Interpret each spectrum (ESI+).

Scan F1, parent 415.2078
m/z 99.042: 6; 107.086: 14 "C8H11+"; 115.006: 7; 115.053: 6; 117.073: 10; 119.086: 100 "C9H11+"; 129.059: 6; 135.084: 6; 143.091: 7; 187.082: 8
Identity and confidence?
C22H32O6, [M+Na]+: CC(=O)OCC(=CC(=O)O)CCC1C(C=O)=CC(O)C2C(C)(C)CCCC12C or an isomer (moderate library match). RT 323 s.

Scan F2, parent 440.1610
m/z 132.059: 5 "C4H10N3S+"; 133.031: 4; 148.053: 8 "C4H10N3OS+"; 160.052: 6 "C8H6N3O+"; 163.077: 36; 176.048: 5; 191.072: 100 "C11H11O3+ (*C(=O)C=Cc1ccc(OC)c(OC)c1)"; 191.120: 8; 192.075: 14; 233.076: 9 "C12H13N2OS+ (*C(=S)N1CC2CC(C1)c1cccc(=O)n1C2)"
What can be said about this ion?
[M+H]+ of C23H25N3O4S; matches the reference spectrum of COc1ccc(C=CC(=O)NC(=S)N2CC3CC(C2)c2cccc(=O)n2C3)cc1OC. Belongs to Alkaloids and derivatives > Lupin alkaloids. RT 247 s.

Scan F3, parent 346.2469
m/z 105.071: 48 "C8H9+"; 106.074: 5; 112.078: 100 "C6H10NO+"; 113.081: 5; 233.165: 36 "C14H21N2O+"; 234.167: 15
Which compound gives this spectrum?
C20H32N3O2+; most likely C20H31N3O2 as [M+H]+. No structure assigned. Class: Carboxylic acids and derivatives. Confidence 0.90. RT 234 s.
Candidates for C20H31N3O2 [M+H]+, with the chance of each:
- Cc1ccc(CNC(=O)C2CCN(C(=O)C(N)CC(C)C)CC2)cc1: 31%
- not listed: 69%

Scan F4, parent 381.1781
m/z 105.073: 9; 109.033: 10; 113.009: 11; 148.058: 15; 160.053: 12; 160.078: 12 "C10H10NO+"; 163.075: 17 "C10H11O2+"; 191.071: 100 "C11H11O3+"; 192.076: 34; 276.013: 11
Best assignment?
C22H25N2O4+; most likely C22H24N2O4 as [M+H]+. No structure assigned. Confidence 0.97. RT 239 s.

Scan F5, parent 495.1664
m/z 148.077: 11 "C9H10NO+"; 191.120: 57; 192.123: 7; 223.018: 12; 235.018: 8; 277.065: 100 "C15H14ClO3+ (*Cc1c(C)c2cc(Cl)c(OCC(=C)C)cc2oc1=O)"; 278.068: 15; 279.062: 26; 305.059: 6; 495.168: 4 "C27H28ClN2O5+ (precursor)"
Annotation?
Level 2: C27H27ClN2O5 | [M+H]+ | C=C(C)COc1cc2oc(=O)c(CC(=O)N3CC4CC(C3)c3cccc(=O)n3C4)c(C)c2cc1Cl. (Alkaloids and derivatives / Lupin alkaloids). RT 299 s.

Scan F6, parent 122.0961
m/z 106.066: 71 "C7H8N+ loss of CH4"; 106.950: 16; 107.034: 41; 107.073: 100; 108.079: 30; 109.147: 9; 120.081: 31; 122.096: 43 "C8H12N+ (precursor)"
Best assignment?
C8H12N+; most likely C8H11N as [M+H]+. No structure assigned. Confidence 0.95. RT 537 s.
Candidates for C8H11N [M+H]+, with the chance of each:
- N,N-Dimethylaniline, CN(C)c1ccccc1: 35%
- 2,4,6-Trimethylpyridine, Cc1cc(C)nc(C)c1: 11%
- not listed: 54%

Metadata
Mass spectrometer: maXis
Preparation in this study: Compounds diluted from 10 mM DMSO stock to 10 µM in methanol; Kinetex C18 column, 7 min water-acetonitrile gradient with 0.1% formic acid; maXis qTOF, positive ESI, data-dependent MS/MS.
Material: natural product library compound MLS001146633
Method: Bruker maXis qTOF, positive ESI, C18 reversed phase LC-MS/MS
Run type: standard
Study: NIH Natural Products Library
MassIVE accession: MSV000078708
